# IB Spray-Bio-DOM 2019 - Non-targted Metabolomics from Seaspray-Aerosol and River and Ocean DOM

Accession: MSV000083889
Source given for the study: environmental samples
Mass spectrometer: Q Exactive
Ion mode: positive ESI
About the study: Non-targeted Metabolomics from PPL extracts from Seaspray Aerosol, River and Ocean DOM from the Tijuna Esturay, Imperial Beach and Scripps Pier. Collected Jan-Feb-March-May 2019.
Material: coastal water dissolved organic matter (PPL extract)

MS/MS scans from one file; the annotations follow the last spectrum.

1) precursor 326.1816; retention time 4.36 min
75.0444 | 11.4 C3H7O2+
85.0287 | 4.1 C4H5O2+
89.0599 | 4.6 C4H9O2+
115.0756 | 9.6 C6H11O2+
116.0789 | 4.8
117.0548 | 100.0 C5H9O3+
133.0861 | 12.1 C6H13O3+ loss of C7H15NO5
134.0894 | 5.9
161.0811 | 8.3 C7H13O4+ loss of C6H15NO4
2) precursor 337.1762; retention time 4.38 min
136.0759 | 48.9 C8H10NO+
142.0865 | 7.9 C7H12NO2+ loss of C10H13NO3
152.0708 | 11.9 C8H10NO2+ loss of C9H15NO3
154.0865 | 77.7 C8H12NO2+ loss of C9H13NO3
164.0709 | 100.0 C9H10NO2+ loss of C8H15NO3
184.0971 | 8.9 C9H14NO3+ loss of C8H11NO2
196.0971 | 42.7 C10H14NO3+ loss of C7H11NO2
305.1494 | 6.3 C16H21N2O4+ loss of CH4O
337.1766 | 16.1 precursor
3) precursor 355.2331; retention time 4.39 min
81.0702 | 27.2 C6H9+
83.0858 | 6.2 C6H11+
87.0443 | 17.3 C4H7O2+
89.0599 | 100.0 C4H9O2+
99.0806 | 51.1 C6H11O+
103.0755 | 49.4 C5H11O2+
107.0704 | 4.0 C4H11O3+
117.0548 | 9.0 C5H9O3+
131.1069 | 4.9 C7H15O2+
133.0861 | 34.6 C6H13O3+
143.1069 | 45.2 C8H15O2+
147.1019 | 8.4 C7H15O3+
161.1175 | 5.8 C8H17O3+ loss of C8H18O5
177.1125 | 18.9 C8H17O4+ loss of C8H18O4
195.1231 | 22.4 C8H19O5+ loss of C8H16O3
355.2312 | 18.7 precursor
4) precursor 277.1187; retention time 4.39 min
130.0653 | 11.3 C9H8N+ loss of C5H9NO4
157.0763 | 100.0 C10H9N2+ loss of C4H8O4
158.0602 | 13.3 C10H8NO+ loss of C4H9NO3
175.0869 | 33.0 C10H11N2O+ loss of C4H6O3
199.0871 | 4.7 C12H11N2O+ loss of C2H6O3
217.0976 | 43.4 C12H13N2O2+ loss of C2H4O2
235.1082 | 13.1 C12H15N2O3+ loss of C2H2O
245.0925 | 9.0 C13H13N2O3+ loss of CH4O
259.1087 | 9.8 C14H15N2O3+ loss of H2O
277.1175 | 5.4 precursor
5) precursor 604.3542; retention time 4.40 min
83.0494 | 8.0 C5H7O+
87.0443 | 38.1 C4H7O2+
89.0599 | 100.0 C4H9O2+
95.0493 | 5.6 C6H7O+
99.0443 | 36.7 C5H7O2+
111.0442 | 18.3 C6H7O2+
125.0601 | 11.4 C7H9O2+
129.0549 | 7.1 C6H9O3+
131.0705 | 7.3 C6H11O3+
133.0862 | 64.9 C6H13O3+
137.0600 | 5.7 C8H9O2+
155.0706 | 25.9 C8H11O3+
173.0812 | 10.4 C8H13O4+
177.1125 | 17.5 C8H17O4+
195.1239 | 5.7 C8H19O5+
199.0966 | 4.9 C10H15O4+
261.1340 | 4.2 C12H21O6+
287.1501 | 4.3 C14H23O6+
305.1590 | 5.6
587.3288 | 19.3 C26H51O14+ loss of NH3
6) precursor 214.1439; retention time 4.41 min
83.0858 | 32.9 C6H11+ loss of C5H9NO3
100.0394 | 4.9 C4H6NO2+ loss of C7H14O
123.1170 | 4.5 C9H15+ loss of C2H5NO3
126.0915 | 100.0 C7H12NO+ loss of C4H8O2
154.0863 | 19.8 C8H12NO2+ loss of C3H8O
182.0814 | 14.4
196.0947 | 4.4
196.1333 | 20.7 C11H18NO2+ loss of H2O
200.0919 | 5.1
214.1432 | 14.7 precursor
7) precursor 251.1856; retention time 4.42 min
91.0544 | 4.6 C7H7+ loss of C5H20O5
99.0806 | 6.3 C6H11O+ loss of C6H16O4
115.0756 | 4.1 C6H11O2+ loss of C6H16O3
117.0548 | 16.2 C5H9O3+ loss of C7H18O2
117.0912 | 100.0 C6H13O2+ loss of C6H14O3
135.1017 | 6.5 C6H15O3+ loss of C6H12O2
175.1332 | 10.9 C9H19O3+ loss of C3H8O2
233.1205 | 4.0
251.1869 | 17.3 precursor
8) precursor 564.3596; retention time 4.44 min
87.0443 | 10.7 C4H7O2+
89.0599 | 100.0 C4H9O2+
133.0861 | 64.5 C6H13O3+
177.1124 | 17.7 C8H17O4+
547.3329 | 6.1 C24H51O13+ loss of NH3

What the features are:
1 (326.1816): C13H28NO8+; most likely C13H24O8 as [M+NH4]+. No structure assigned.
2 (337.1762): The ion is C17H25N2O5+.
3 (355.2331): C16H35O8+; most likely C16H34O8 as [M+H]+. No structure assigned.
4 (277.1187): C14H17N2O4+; most likely C14H16N2O4 as [M+H]+. No structure assigned.
Possible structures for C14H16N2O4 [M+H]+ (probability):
  COC(=O)C1CC2(O)c3ccccc3NC2N1C(C)=O: 0.07
  COC(=O)C(Cc1c(O)[nH]c2ccccc12)NC(C)=O: 0.05
  methyl 2-acetamido-3-(1-hydroxyindol-3-yl)propanoate, COC(=O)C(Cc1cn(O)c2ccccc12)NC(C)=O: 0.04
  something else: 0.84
5 (604.3542): C26H54NO14+; most likely C26H50O14 as [M+NH4]+. No structure assigned.
6 (214.1439): The ion is C11H20NO3+.
7 (251.1856): C12H27O5+; most likely C12H26O5 as [M+H]+. No structure assigned.
8 (564.3596): C24H50O13, seen as [M+NH4]+. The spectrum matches dodecaethylene glycol, OCCOCCOCCOCCOCCOCCOCCOCCOCCOCCOCCOCCO (MSI level 2).
